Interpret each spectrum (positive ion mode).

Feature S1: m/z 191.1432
strong (>30%): 107.0855 [C8H11+ (loss of C5H8O)] 109.0648 [C7H9O+ (loss of C6H10)] 109.1012 [C8H13+ (loss of C5H6O)] 121.1012 [C9H13+ (loss of C4H6O)] 123.0804 [C8H11O+ (loss of C5H8)] 131.0855 [C10H11+ (loss of C3H8O)] 135.0803 [C9H11O+ (loss of C4H8)] 173.1325 [C13H17+ (loss of H2O)] 191.1429 [precursor]
medium (5-30%): 85.0649 [C5H9O+] 105.0699 [C8H9+ (loss of C5H10O)] 105.9642 128.0209 133.0647 [C9H9O+ (loss of C4H10)] 133.1011 [C10H13+ (loss of C3H6O)] 139.9821 147.1169 [C11H15+ (loss of C2H4O)] 167.9796
The ion is C13H19O+. Estimated probability 0.99. Observed at 193 s.
Candidates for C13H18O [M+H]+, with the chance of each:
- 4-(2,6,6-trimethylcyclohex-2-en-1-ylidene)but-3-en-2-one, CC(=O)C=C=C1C(C)=CCCC1(C)C: 36%
- 4-[(E)-but-2-enylidene]-3,5,5-trimethylcyclohex-2-en-1-one, CC=CC=C1C(C)=CC(=O)CC1(C)C: 7%
- 4,8,8a-trimethyl-1,4a,5,6-tetrahydronaphthalen-2-one, CC1=CC(=O)CC2(C)C(C)=CCCC12: 4%
- not listed: 53%

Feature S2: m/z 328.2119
strong (>30%): 310.2004 [C17H28NO4+ (loss of H2O)]
medium (5-30%): 122.0600 [C7H8NO+] 140.0705 [C7H10NO2+] 232.1694 [C15H22NO+ (loss of C2H8O4)] 250.1798 [C15H24NO2+ (loss of C2H6O3)] 260.1642 [C16H22NO2+ (loss of CH8O3)] 278.1753 [C16H24NO3+ (loss of CH6O2)] 282.2059 [C16H28NO3+ (loss of CH2O2)] 311.2038
weak (<5%): 85.0648 109.1022 119.0868 137.0979 173.1197 251.1873 283.2094 292.1950 312.2114
The ion is C17H30NO5+. Estimated probability 0.99. Observed at 198 s.

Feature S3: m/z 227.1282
strong (>30%): 81.0700 [C6H9+] 93.0699 [C7H9+] 95.0855 [C7H11+] 107.0855 [C8H11+] 135.1167 [C10H15+ (loss of C2H4O4)] 145.1011 [C11H13+ (loss of CH6O4)] 163.1117 [C11H15O+ (loss of CH2O2 + H2O)] 227.1277 [precursor]
medium (5-30%): 79.0551 [C6H7+] 83.0856 [C6H11+] 109.1012 [C8H13+] 117.0699 [C9H9+] 119.0857 [C9H11+] 121.1011 [C9H13+] 133.1012 [C10H13+ (loss of C2H6O4)] 149.1346 164.1174 181.1223 [C11H17O2+ (loss of CH2O2)]
C12H19O4+; most likely C12H18O4 as [M+H]+. No structure assigned. Estimated probability 0.90. Observed at 202 s.

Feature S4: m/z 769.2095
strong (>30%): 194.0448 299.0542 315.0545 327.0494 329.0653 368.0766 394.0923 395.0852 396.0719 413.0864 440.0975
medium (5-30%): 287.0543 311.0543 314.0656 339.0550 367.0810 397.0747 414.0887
No annotation. Observed at 204 s.

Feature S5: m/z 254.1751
strong (>30%): 136.0758 [C8H10NO+] 167.0941 [C9H13NO2+•] 236.1646 [C14H22NO2+ (loss of H2O)]
medium (5-30%): 122.0600 [C7H8NO+] 137.0843 [C8H11NO+•] 140.0705 [C7H10NO2+] 150.1277 [C10H16N+] 168.0979 204.1383 [C13H18NO+ (loss of CH6O2)] 232.9284 236.1428 237.1679 250.9381 254.1789
weak (<5%): 84.9597 176.9386 204.9332 208.1696 [C13H22NO+ (loss of CH2O2)]
C14H24NO3+; most likely C14H23NO3 as [M+H]+. No structure assigned. Estimated probability 0.95. Observed at 205 s.

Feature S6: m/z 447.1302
strong (>30%): 379.0814 [C21H15O7+ (loss of CH8O3)] 380.0847
medium (5-30%): 85.0293 [C4H5O2+] 136.0617 287.0547 [C15H11O6+] 299.0541 [C16H11O6+] 313.0753 314.0716 315.0492 [C16H11O7+] 337.0709 [C19H13O6+] 351.0866 [C20H15O6+ (loss of C2H8O4)] 353.0658 [C19H13O7+ (loss of C3H10O3)] 354.0766 395.0857 397.0920 [C21H17O8+ (loss of CH6O2)] 398.0963 415.1021 [C21H19O9+ (loss of CH4O)]
weak (<5%): 313.0377
C22H23O10+; most likely C22H22O10 as [M+H]+. No structure assigned. Estimated probability 0.92. Observed at 210 s.

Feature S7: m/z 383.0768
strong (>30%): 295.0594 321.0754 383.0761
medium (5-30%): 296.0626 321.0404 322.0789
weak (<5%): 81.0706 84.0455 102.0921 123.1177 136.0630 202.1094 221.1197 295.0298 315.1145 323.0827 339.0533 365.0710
No annotation. Observed at 211 s.

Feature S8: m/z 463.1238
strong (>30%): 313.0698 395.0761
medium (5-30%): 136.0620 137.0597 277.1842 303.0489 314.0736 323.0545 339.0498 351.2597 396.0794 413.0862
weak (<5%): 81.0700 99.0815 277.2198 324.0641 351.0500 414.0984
Unknown. Observed at 212 s.

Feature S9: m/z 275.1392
strong (>30%): 230.1176 [C14H16NO2+ (loss of CH3NO)] 258.1122 [C15H16NO3+ (loss of NH3)]
medium (5-30%): 79.0551 [C6H7+] 81.0701 [C6H9+] 91.0543 [C7H7+] 93.0701 [C7H9+] 95.0854 [C7H11+] 105.0699 [C8H9+] 107.0855 [C8H11+] 119.0856 [C9H11+] 121.1024 133.1011 [C10H13+] 145.1015 [C11H13+] 147.1169 [C11H15+] 159.1169 [C12H15+] 186.9678 231.1207 248.1281 [C14H18NO3+ (loss of HCN)]
Ion formula probably C15H19N2O3+. Estimated probability 0.63. Observed at 213 s.

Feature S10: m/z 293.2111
strong (>30%): 81.0700 [C6H9+] 95.0855 [C7H11+] 107.0855 [C8H11+] 133.1012 [C10H13+] 151.1118 [C10H15O+] 275.2000 [C18H27O2+ (loss of H2O)] 293.2100 [precursor]
medium (5-30%): 79.0544 [C6H7+] 83.0857 [C6H11+] 93.0700 [C7H9+] 105.0699 [C8H9+] 109.1010 [C8H13+] 119.0855 [C9H11+] 121.1011 [C9H13+] 145.1013 [C11H13+] 147.1167 [C11H15+] 149.0962 [C10H13O+] 276.2038
The ion is C18H29O3+. Estimated probability 0.99. Observed at 213 s.

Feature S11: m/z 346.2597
strong (>30%): 81.0700 [C6H9+] 107.0855 [C8H11+] 109.1012 [C8H13+] 155.1067 [C9H15O2+] 173.1173 [C9H17O3+] 195.1379 275.2000 [C18H27O2+ (loss of H9NO3)]
medium (5-30%): 93.0700 [C7H9+] 95.0855 [C7H11+] 97.1012 [C7H13+] 119.0854 [C9H11+] 121.1011 [C9H13+] 125.0960 [C8H13O+] 133.1012 [C10H13+] 149.1324 [C11H17+] 189.1123 [C9H17O4+] 213.1484 [C12H21O3+] 276.2039
C18H36NO5+; most likely C18H32O5 as [M+NH4]+. No structure assigned. Likely class: Fatty Acyls. Estimated probability 0.98. Observed at 214 s.

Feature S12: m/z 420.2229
strong (>30%): 81.0701 [C6H9+] 135.0440 [C8H7O2+] 137.1327 [C10H17+]
medium (5-30%): 82.0738 85.0286 [C4H5O2+] 95.0855 [C7H11+] 105.0194 127.0407 145.0515 381.0701
weak (<5%): 79.0551 96.0895 97.0294 184.0757 216.0289 224.0578 231.0536 299.0582
C19H34NO9+; most likely C19H30O9 as [M+NH4]+. No structure assigned. Estimated probability 0.94. Observed at 214 s.
Candidates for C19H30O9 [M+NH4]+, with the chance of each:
- C=CC(C)(CCC=C(C)C)OC1OC(COC(=O)CC(=O)O)C(O)C(O)C1O: 44%
- CC(C)=CCCC(C)=CCOC1OC(COC(=O)CC(=O)O)C(O)C(O)C1O: 33%
- not listed: 23%

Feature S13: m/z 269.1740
strong (>30%): 79.0551 [C6H7+] 81.0701 [C6H9+] 93.0700 [C7H9+] 95.0855 [C7H11+] 98.0602 107.0856 [C8H11+] 121.1012 [C9H13+] 149.1327 [C11H17+] 195.1407 225.0468 243.0566 243.0803 269.1774 [precursor]
medium (5-30%): 83.0863 [C6H11+] 133.1027 135.1180 159.1189 236.1662
The ion is C15H25O4+. Estimated probability 0.99. Observed at 217 s.

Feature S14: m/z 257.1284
strong (>30%): 228.0889 [C13H12N2O2+•] 229.0975 [C13H13N2O2+ (loss of C2H4)] 229.1333 [C14H17N2O+ (loss of CO)] 242.1048 [C14H14N2O2+•] 257.1282 [precursor]
medium (5-30%): 184.1118 [C13H14N+ (loss of C2H3NO2)] 197.0836 [C13H11NO+•] 200.0939 [C12H12N2O+•] 201.1388 [C13H17N2+ (loss of C2O2)] 212.1071 [C14H14NO+ (loss of CH3NO)] 213.0656 [C12H9N2O2+ (loss of C3H8)] 214.1066 230.1366 240.1016 [C15H14NO2+ (loss of NH3)] 241.0972 [C14H13N2O2+ (loss of CH4)] 243.1084
weak (<5%): 201.1004 239.1174 [C15H15N2O+ (loss of H2O)]
The ion is C15H17N2O2+. Estimated probability 1.00. Observed at 218 s.

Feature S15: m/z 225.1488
strong (>30%): 81.0337 [C5H5O+] 83.0857 [C6H11+] 95.0492 [C6H7O+] 162.0075 193.1224 [C12H17O2+ (loss of CH4O)]
medium (5-30%): 79.0545 [C6H7+] 81.0701 [C6H9+] 83.0493 [C5H7O+] 84.9598 91.0543 [C7H7+] 105.0700 [C8H9+] 111.0806 [C7H11O+] 119.0856 [C9H11+] 131.0854 [C10H11+ (loss of C3H10O3)] 147.1169 [C11H15+ (loss of C2H6O3)] 149.0962 [C10H13O+ (loss of C3H8O2)] 157.1012 [C12H13+ (loss of CH8O3)] 175.1117 [C12H15O+ (loss of CH6O2)]
C13H21O3+; most likely C13H20O3 as [M+H]+. No structure assigned. Estimated probability 0.99. Observed at 227 s.
Candidates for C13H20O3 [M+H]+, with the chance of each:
- methyl 8-(furan-2-yl)octanoate, COC(=O)CCCCCCCc1ccco1: 35%
- not listed: 65%

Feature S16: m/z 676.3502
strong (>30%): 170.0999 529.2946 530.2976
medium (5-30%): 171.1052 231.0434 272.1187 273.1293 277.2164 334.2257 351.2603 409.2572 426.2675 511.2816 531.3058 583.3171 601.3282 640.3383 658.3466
Unknown. Observed at 228 s.

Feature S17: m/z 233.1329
strong (>30%): 91.0543 [C7H7+] 233.1327 [precursor]
medium (5-30%): 84.9605 88.0222 105.0701 [C8H9+] 117.0699 [C9H9+] 155.0855 [C12H11+ (loss of C6H6)] 166.0517 170.9594 191.0857 [C15H11+ (loss of C3H6)] 204.0966 205.1038 218.1093 [C17H14+•]
weak (<5%): 119.0866 178.0787 193.1348 194.0471 210.9533
The ion is C18H17+. Estimated probability 1.00. Observed at 229 s.
Candidates, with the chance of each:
- C=CC=C1c2ccccc2CCc2ccccc21 as [M+H]+: 11%
- OCCC=C1c2ccccc2CCc2ccccc21 as [M+H-H2O]+: 3%
- not listed: 86%

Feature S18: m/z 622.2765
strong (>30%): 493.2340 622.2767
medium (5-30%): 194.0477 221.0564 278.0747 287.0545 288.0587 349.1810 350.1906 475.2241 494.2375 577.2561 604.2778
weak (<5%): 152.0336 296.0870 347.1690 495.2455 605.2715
No confident match or formula. Observed at 233 s.

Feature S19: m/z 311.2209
strong (>30%): 81.0701 [C6H9+] 95.0856 [C7H11+] 97.0649 [C6H9O+] 97.1013 [C7H13+] 107.0855 [C8H11+] 125.0961 [C8H13O+] 189.1125 [C9H17O4+] 248.9006 275.2000 [C18H27O2+ (loss of 2 H2O)] 293.2104 [C18H29O3+ (loss of H2O)] 311.2198 [precursor]
medium (5-30%): 79.0544 [C6H7+] 93.0700 [C7H9+] 163.1124 [C11H15O+] 223.1329 [C13H19O3+ (loss of C5H12O)] 266.9155 276.2036 294.2476
The ion is C18H31O4+. Likely class: Fatty Acyls. Estimated probability 1.00. Observed at 233 s.

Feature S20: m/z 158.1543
strong (>30%): 102.0914 [C5H12NO+ (loss of C4H8)] 158.1541 [precursor]
weak (<5%): 90.9477 90.9766 97.0075 103.0944 106.9920 112.0756 113.9635 116.1072 117.9597 125.0026 125.9610 128.9508 131.9742 135.9454 146.9618 153.9558
C9H20NO+; most likely C9H19NO as [M+H]+. No structure assigned. Estimated probability 0.97. Observed at 239 s.

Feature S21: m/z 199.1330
strong (>30%): 111.0441 [C6H7O2+ (loss of C5H12O)] 181.1224 [C11H17O2+ (loss of H2O)]
medium (5-30%): 93.0700 [C7H9+] 95.0856 [C7H11+] 107.0856 [C8H11+ (loss of C3H8O3)] 112.0475 125.0598 [C7H9O2+ (loss of C4H10O)] 128.9508 135.0805 [C9H11O+ (loss of C2H8O2)] 135.1169 [C10H15+ (loss of CH2O2 + H2O)] 140.0706 145.1012 [C11H13+ (loss of 3 H2O)] 146.9614 153.1274 [C10H17O+ (loss of CH2O2)] 158.1540 163.1119 [C11H15O+ (loss of 2 H2O)] 182.1260
weak (<5%): 83.0493 [C5H7O+]
The ion is C11H19O3+. Estimated probability 1.00. Observed at 240 s.

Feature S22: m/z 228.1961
strong (>30%): 81.0701 [C6H9+] 83.0857 [C6H11+] 95.0856 [C7H11+] 109.1013 [C8H13+] 133.1013 [C10H13+ (loss of C3H13NO2)] 175.1482 [C13H19+ (loss of 2 H2O + NH3)]
medium (5-30%): 93.0702 [C7H9+] 97.1013 [C7H13+] 107.0856 [C8H11+] 111.0804 [C7H11O+] 119.0856 [C9H11+] 123.1184 147.1172 [C11H15+ (loss of C2H11NO2)] 149.1343 151.1118 [C10H15O+ (loss of C3H11NO)] 193.1588 [C13H21O+ (loss of H2O + NH3)] 212.0655 228.1989
The ion is C13H26NO2+. Likely class: Fatty Acyls. Estimated probability 1.00. Observed at 242 s.

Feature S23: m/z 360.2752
strong (>30%): 79.0544 [C6H7+] 81.0701 [C6H9+] 93.0700 [C7H9+] 95.0856 [C7H11+] 107.0856 [C8H11+] 109.1014 [C8H13+] 121.1013 [C9H13+] 125.0962 [C8H13O+] 133.1012 [C10H13+] 135.1168 [C10H15+] 153.1296 155.1088 159.1192 173.1175 [C9H17O3+] 189.1121 [C9H17O4+] 195.1411 227.1645 [C13H23O3+] 275.2002 [C18H27O2+ (loss of CH11NO3)]
C19H38NO5+; most likely C19H34O5 as [M+NH4]+. No structure assigned. Estimated probability 0.92. Observed at 243 s.

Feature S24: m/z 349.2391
strong (>30%): 81.0700 [C6H9+] 93.0699 [C7H9+] 105.0710 119.0858 [C9H11+] 133.1013 [C10H13+] 137.0597 [C8H9O2+] 145.1011 [C11H13+] 147.1188 275.2004 [C18H27O2+ (loss of C3H6O2)] 277.1836
medium (5-30%): 90.9776 91.0552 [C7H7+] 95.0857 [C7H11+] 107.0867 121.1011 [C9H13+] 131.0856 [C10H11+] 135.1185 276.2079 [C18H28O2+•]
The ion is C21H33O4+. Estimated probability 1.00. Observed at 243 s.
Candidates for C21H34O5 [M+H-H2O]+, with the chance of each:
- CCC=CCC1C(=O)C=CC1CCCCCCCC(=O)OCC(O)CO: 38%
- not listed: 62%

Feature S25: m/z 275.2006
strong (>30%): 105.0699 [C8H9+] 133.1012 [C10H13+] 275.2002 [precursor]
medium (5-30%): 81.0709 [C6H9+] 91.0543 [C7H7+] 93.0699 [C7H9+] 95.0856 [C7H11+] 107.0867 109.1014 [C8H13+] 119.0855 [C9H11+] 121.1026 131.0855 [C10H11+] 145.1032 147.1169 [C11H15+] 159.1170 [C12H15+] 161.1348 173.1323 [C13H17+] 257.1898 [C18H25O+ (loss of H2O)]
The ion is C18H27O2+. Likely class: Fatty Acyls. Estimated probability 1.00. Possibly an in-source product of S23. Observed at 243 s.

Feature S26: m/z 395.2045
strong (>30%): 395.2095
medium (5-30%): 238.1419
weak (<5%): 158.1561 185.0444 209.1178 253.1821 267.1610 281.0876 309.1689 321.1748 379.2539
Not annotated. Observed at 247 s.

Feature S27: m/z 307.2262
strong (>30%): 81.0701 [C6H9+] 105.0700 [C8H9+] 119.0855 [C9H11+] 151.1119 [C10H15O+] 275.2006 [C18H27O2+ (loss of CH4O)] 307.2257 [precursor]
medium (5-30%): 87.0440 93.0700 [C7H9+] 95.0492 [C6H7O+] 95.0855 [C7H11+] 97.1013 [C7H13+] 107.0857 [C8H11+] 121.1011 [C9H13+] 125.0963 [C8H13O+] 133.1014 [C10H13+] 145.1013 [C11H13+] 147.1188 163.1121 [C11H15O+]
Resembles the [M+H-2H2O]+ spectrum of FA 18:2;O3 (m/z 293.2111); the precursor differs by +CH2. Ion formula C19H31O3+. Probably one more CH2 (methylated form or homolog); the site is not known. The link is tentative. Observed at 248 s.

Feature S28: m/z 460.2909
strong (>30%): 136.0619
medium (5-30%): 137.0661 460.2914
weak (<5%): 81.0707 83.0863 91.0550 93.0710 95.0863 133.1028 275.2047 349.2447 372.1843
No confident match or formula. Observed at 250 s.

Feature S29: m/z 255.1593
strong (>30%): 195.1380 [C12H19O2+ (loss of C2H4O2)]
medium (5-30%): 109.1012 [C8H13+] 137.0962 [C9H13O+] 139.0754 [C8H11O2+] 149.1326 [C11H17+] 151.1483 [C11H19+] 167.1431 [C11H19O+ (loss of C3H4O3)] 196.1414 255.1587 [precursor]
weak (<5%): 95.0856 [C7H11+] 111.0804 125.0962 [C8H13O+] 135.0805 153.0912 175.1483 191.1431 193.1588 232.9283
C14H23O4+; most likely C14H22O4 as [M+H]+. No structure assigned. Estimated probability 0.90. Observed at 250 s.

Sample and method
Sample origin: Zea mays
Mass spectrometer: Q-Exactive
Preparation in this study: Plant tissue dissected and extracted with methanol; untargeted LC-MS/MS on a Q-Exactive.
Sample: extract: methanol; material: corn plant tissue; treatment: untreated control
Dataset: Corn-Bacillus Interaction V
Keywords: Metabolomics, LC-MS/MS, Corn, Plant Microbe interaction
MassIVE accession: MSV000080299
